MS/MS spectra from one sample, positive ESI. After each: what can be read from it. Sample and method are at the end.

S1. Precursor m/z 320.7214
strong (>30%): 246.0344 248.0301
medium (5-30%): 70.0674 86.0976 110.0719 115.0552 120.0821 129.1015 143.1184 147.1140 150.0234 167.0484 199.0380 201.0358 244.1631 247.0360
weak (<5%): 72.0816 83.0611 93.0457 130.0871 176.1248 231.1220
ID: Not annotated. RT 189 s.

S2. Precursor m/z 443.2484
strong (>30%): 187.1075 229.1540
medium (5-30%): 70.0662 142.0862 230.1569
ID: Ion C20H35N4O7+, likely [M+H]+ of C20H34N4O7; structure open. (p = 0.98). RT 192 s.
Fragment ions: 229.1540: C11H21N2O3+; 187.1075: C8H15N2O3+; 142.0862: C7H12NO2+; 70.0662: C4H8N+
Candidates for C20H34N4O7 [M+H]+, with the chance of each: CC(C)CC(NC(=O)C1CCCN1C(=O)C(NC(=O)C(N)CC(=O)O)C(C)C)C(=O)O (in silico), p=7%; CCC(C)C(NC(=O)C1CCCN1C(=O)C(NC(=O)C(N)CC(=O)O)C(C)C)C(=O)O (in silico), p=4%; something else, p=89%

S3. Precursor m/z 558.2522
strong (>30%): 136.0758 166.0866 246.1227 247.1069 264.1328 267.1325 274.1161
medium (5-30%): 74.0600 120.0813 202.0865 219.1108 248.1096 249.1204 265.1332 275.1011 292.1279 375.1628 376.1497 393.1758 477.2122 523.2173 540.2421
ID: Ion C27H36N5O8+, likely [M+H]+ of C27H35N5O8; structure open. (p = 0.98). RT 197 s.
Fragment ions: 540.2421: C27H34N5O7+; 523.2173: C27H31N4O7+; 477.2122: C26H29N4O5+; 249.1204: C8H17N4O5+; 202.0865: C12H12NO2+; 166.0866: C9H12NO2+; 136.0758: C8H10NO+; 120.0813: C8H10N+; 74.0600: C3H8NO+
Candidates for C27H35N5O8 [M+H]+, with the chance of each: CC(O)C(NC(=O)C(Cc1ccc(O)cc1)NC(=O)C(N)CCC(N)=O)C(=O)NC(Cc1ccccc1)C(=O)O (in silico), p=23%; something else, p=77%

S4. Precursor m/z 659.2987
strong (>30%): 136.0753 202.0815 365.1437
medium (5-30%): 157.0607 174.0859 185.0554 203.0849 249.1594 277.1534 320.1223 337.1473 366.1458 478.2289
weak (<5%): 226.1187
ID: Ion C31H43N6O10+, likely [M+H]+ of C31H42N6O10; structure open. (p = 0.94). RT 198 s.
Fragment ions: 249.1594: C14H21N2O2+; 226.1187: C10H16N3O3+; 202.0815: C7H12N3O4+; 157.0607: C6H9N2O3+; 136.0753: C8H10NO+
Candidates for C31H42N6O10 [M+H]+, with the chance of each: CC(C)CC(NC(=O)C(Cc1ccc(O)cc1)NC(=O)C(CC(N)=O)NC(=O)C(N)CO)C(=O)NC(Cc1ccc(O)cc1)C(=O)O (in silico), p=11%; something else, p=89%

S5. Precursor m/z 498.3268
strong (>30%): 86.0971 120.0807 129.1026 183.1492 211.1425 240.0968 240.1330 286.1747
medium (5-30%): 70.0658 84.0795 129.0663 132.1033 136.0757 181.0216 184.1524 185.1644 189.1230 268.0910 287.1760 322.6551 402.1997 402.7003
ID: Ion C24H44N5O6+, likely [M+H]+ of C24H43N5O6; structure open. Class: Polypeptides. (p = 0.95). RT 205 s.
Fragment ions: 268.0910: C11H14N3O5+; 189.1230: C8H17N2O3+; 185.1644: C10H21N2O+; 183.1492: C10H19N2O+; 136.0757: C8H10NO+; 132.1033: C6H14NO2+; 129.1026: C6H13N2O+; 129.0663: C5H9N2O2+; 120.0807: C8H10N+; 86.0971: C5H12N+; 84.0795: C5H10N+; 70.0658: C4H8N+

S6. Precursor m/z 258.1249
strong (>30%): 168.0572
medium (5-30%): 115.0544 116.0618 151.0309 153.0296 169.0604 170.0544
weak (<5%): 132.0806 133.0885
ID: Ion C13H21ClNO2+, likely [M+H]+ of C13H20ClNO2; structure open. (p = 0.95). RT 207 s.
Fragment ions: 168.0572: C9H11ClN+; 132.0806: C9H10N+; 115.0544: C9H7+
Candidates for C13H20ClNO2 [M+H]+, with the chance of each: CC(NC(C)(C)CO)C(O)c1cccc(Cl)c1, p=39%; something else, p=61%

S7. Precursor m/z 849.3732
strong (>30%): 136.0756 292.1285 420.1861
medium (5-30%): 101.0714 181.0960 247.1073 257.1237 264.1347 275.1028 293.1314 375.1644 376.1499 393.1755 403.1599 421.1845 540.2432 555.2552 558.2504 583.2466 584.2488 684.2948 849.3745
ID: Ion C41H53N8O12+, likely [M+H]+ of C41H52N8O12; structure open. (p = 0.94). RT 208 s.
Fragment ions: 849.3745: precursor; 264.1347: C13H18N3O3+; 136.0756: C8H10NO+; 101.0714: C4H9N2O+
Candidates for C41H52N8O12 [M+H]+, with the chance of each: CC(O)C(NC(=O)C(Cc1ccc(O)cc1)NC(=O)C(CCC(N)=O)NC(=O)C(CCC(N)=O)NC(=O)C(N)Cc1ccc(O)cc1)C(=O)NC(Cc1ccccc1)C(=O)O (in silico), p=19%; something else, p=81%

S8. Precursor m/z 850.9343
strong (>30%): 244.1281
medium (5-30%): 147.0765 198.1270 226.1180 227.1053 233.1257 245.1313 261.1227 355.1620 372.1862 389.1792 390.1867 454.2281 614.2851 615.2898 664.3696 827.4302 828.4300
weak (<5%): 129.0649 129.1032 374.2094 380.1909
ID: Unknown. RT 215 s.

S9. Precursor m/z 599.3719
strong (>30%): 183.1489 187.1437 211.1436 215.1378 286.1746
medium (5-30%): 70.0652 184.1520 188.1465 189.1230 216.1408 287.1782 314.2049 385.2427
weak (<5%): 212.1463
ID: Ion C28H51N6O8+, likely [M+H]+ of C28H50N6O8; structure open. (p = 0.98). RT 220 s.
Fragment ions: 211.1436: C11H19N2O2+; 189.1230: C8H17N2O3+; 187.1437: C9H19N2O2+; 183.1489: C10H19N2O+; 70.0652: C4H8N+

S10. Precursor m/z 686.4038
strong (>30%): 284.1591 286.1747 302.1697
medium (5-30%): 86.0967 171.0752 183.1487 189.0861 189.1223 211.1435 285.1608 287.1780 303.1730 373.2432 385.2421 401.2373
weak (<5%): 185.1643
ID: Ion C31H56N7O10+, likely [M+H]+ of C31H55N7O10; structure open. Class: Carboxylic acids and derivatives. (p = 0.92). RT 221 s.
Fragment ions: 211.1435: C11H19N2O2+; 189.0861: C7H13N2O4+; 185.1643: C10H21N2O+; 183.1487: C10H19N2O+; 86.0967: C5H12N+

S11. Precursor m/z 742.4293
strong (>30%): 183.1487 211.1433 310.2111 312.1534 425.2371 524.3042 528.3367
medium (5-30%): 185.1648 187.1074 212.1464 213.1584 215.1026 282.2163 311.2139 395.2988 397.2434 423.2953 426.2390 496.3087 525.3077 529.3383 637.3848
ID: Ion C34H60N7O11+, likely [M+H]+ of C34H59N7O11; structure open. (p = 0.96). RT 226 s.
Fragment ions: 211.1433: C11H19N2O2+; 187.1074: C8H15N2O3+; 185.1648: C10H21N2O+; 183.1487: C10H19N2O+

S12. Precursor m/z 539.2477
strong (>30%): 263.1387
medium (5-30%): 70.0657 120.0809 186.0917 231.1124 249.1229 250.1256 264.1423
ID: The ion is C28H35N4O7+. (p = 1.00). RT 238 s.
Fragment ions: 263.1387: C14H19N2O3+; 249.1229: C13H17N2O3+; 231.1124: C13H15N2O2+; 186.0917: C12H12NO+; 120.0809: C8H10N+; 70.0657: C4H8N+

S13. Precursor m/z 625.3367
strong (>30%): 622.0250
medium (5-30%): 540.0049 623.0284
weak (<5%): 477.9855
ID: No annotation. RT 241 s.

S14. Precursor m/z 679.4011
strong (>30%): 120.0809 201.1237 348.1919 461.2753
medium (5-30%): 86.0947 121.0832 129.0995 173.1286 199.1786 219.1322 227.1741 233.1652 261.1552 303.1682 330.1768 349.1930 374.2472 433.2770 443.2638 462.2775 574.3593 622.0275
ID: Ion C33H55N6O9+, likely [M+H]+ of C33H54N6O9; structure open. Class: Polypeptides. (p = 0.99). RT 253 s.
Fragment ions: 574.3593: C30H48N5O6+; 374.2472: C21H32N3O3+; 261.1552: C10H21N4O4+; 233.1652: C14H21N2O+; 227.1741: C12H23N2O2+; 201.1237: C9H17N2O3+; 173.1286: C8H17N2O2+; 120.0809: C8H10N+; 86.0947: C5H12N+

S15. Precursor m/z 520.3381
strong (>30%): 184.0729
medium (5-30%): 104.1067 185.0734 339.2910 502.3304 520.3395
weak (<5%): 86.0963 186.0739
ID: Level 3: LPC 18:2 | C26H50NO7P | [M+H]+. RT 387 s.
Fragment ions: 520.3395: precursor; 502.3304: C26H49NO6P+; 339.2910: C21H39O3+; 184.0729: C5H15NO4P+; 104.1067: C5H14NO+; 86.0963: C5H12N+

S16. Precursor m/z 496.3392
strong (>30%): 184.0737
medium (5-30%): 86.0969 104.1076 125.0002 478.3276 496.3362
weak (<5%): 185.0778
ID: [M+H]+ of LPC 16:0, C24H50NO7P (rule-based lipid annotation). RT 399 s.
Fragment ions: 496.3362: precursor; 478.3276: C24H49NO6P+; 184.0737: C5H15NO4P+; 125.0002: C2H6O4P+; 104.1076: C5H14NO+; 86.0969: C5H12N+

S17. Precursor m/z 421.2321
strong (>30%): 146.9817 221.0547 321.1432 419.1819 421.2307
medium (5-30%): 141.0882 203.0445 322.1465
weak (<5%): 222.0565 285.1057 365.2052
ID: Ion C18H39NaO7P+, likely [M+Na]+ of C18H39O7P; structure open. (p = 0.96). RT 410 s.
Fragment ions: 421.2307: precursor; 321.1432: C12H27NaO6P+; 221.0547: C6H15NaO5P+; 203.0445: C6H13NaO4P+; 146.9817: C2H5NaO4P+; 141.0882: C6H14NaO2+
Candidates for C18H39O7P [M+Na]+, with the chance of each: Tri(butoxyethyl)phosphate, CCCCOCCOP(=O)(OCCOCCCC)OCCOCCCC, p=17%; something else, p=83%

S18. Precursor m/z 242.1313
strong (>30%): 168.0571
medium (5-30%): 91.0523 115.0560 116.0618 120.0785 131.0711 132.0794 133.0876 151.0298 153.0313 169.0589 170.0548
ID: threo-Dihydrobupropion, CC(NC(C)(C)C)C(O)c1cccc(Cl)c1 or a close isomer (C13H20ClNO, [M+H]+). (p = 0.90). RT 423 s.
Fragment ions: 168.0571: C9H11ClN+; 132.0794: C9H10N+; 115.0560: C9H7+
Candidates for C13H20ClNO [M+H]+, with the chance of each: threo-Dihydrobupropion, CC(NC(C)(C)C)C(O)c1cccc(Cl)c1, p=45%; something else, p=55%

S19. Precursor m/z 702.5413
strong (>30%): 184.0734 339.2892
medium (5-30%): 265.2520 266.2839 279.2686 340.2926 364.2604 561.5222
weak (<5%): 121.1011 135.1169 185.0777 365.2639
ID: The ion is C39H77NO7P+. Class: Glycerophospholipids. (p = 1.00). RT 464 s.
Fragment ions: 561.5222: C37H69O3+; 339.2892: C21H39O3+; 279.2686: C19H35O+; 266.2839: C18H36N+; 265.2520: C18H33O+; 184.0734: C5H15NO4P+; 135.1169: C10H15+; 121.1011: C9H13+

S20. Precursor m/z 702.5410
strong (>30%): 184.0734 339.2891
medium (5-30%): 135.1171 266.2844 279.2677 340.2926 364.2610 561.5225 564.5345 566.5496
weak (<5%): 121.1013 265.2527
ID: The ion is C39H77NO7P+. (p = 1.00). RT 494 s.
Fragment ions: 564.5345: C36H70NO3+; 561.5225: C37H69O3+; 339.2891: C21H39O3+; 279.2677: C19H35O+; 266.2844: C18H36N+; 265.2527: C18H33O+; 184.0734: C5H15NO4P+; 135.1171: C10H15+; 121.1013: C9H13+

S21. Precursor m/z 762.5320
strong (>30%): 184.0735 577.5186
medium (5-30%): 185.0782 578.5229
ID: [M+H]+ of PS 34:1, C40H76NO10P (rule-based lipid annotation). Only the total of carbons and double bonds is known. RT 496 s.
Fragment ions: 577.5186: C37H69O4+

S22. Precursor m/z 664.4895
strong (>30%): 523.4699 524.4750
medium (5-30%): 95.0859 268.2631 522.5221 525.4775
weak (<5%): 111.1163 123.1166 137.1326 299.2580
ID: Fragments are those of a phosphatidylethanolamine. Mass fits PE 30:0, C35H70NO8P, as [M+H]+. Only the total of carbons and double bonds is known. RT 500 s.
Fragment ions: 523.4699: C33H63O4+; 299.2580: C18H35O3+; 268.2631: C17H34NO+; 137.1326: C10H17+; 123.1166: C9H15+; 111.1163: C8H15+; 95.0859: C7H11+

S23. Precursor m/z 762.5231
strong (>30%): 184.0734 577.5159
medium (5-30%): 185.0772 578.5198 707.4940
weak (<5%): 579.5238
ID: Ion C40H77NO10P+, likely [M+H]+ of C40H76NO10P; structure open. (p = 0.98). RT 503 s.
Fragment ions: 707.4940: C37H72O10P+; 184.0734: C5H15NO4P+

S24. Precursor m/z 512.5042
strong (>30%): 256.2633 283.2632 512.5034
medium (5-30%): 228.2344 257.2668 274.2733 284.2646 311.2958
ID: The ion is C32H66NO3+. (p = 0.99). RT 532 s.
Fragment ions: 512.5034: precursor; 311.2958: C20H39O2+; 283.2632: C18H35O2+; 274.2733: C16H36NO2+; 256.2633: C16H34NO+; 228.2344: C14H30NO+

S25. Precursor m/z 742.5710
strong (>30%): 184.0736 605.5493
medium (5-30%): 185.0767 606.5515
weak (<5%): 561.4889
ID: [M+H]+ of PC O-34:3, C42H80NO7P (rule-based lipid annotation). RT 532 s.
Fragment ions: 561.4889: C36H65O4+; 184.0736: C5H15NO4P+

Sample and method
Source: Homo sapiens
Instrument: maXis
Run details: treatment: after tooth brushing; material: saliva; extract: methanol; time: time point 2
Title: SEED - Saliva Metabolomics
Accession: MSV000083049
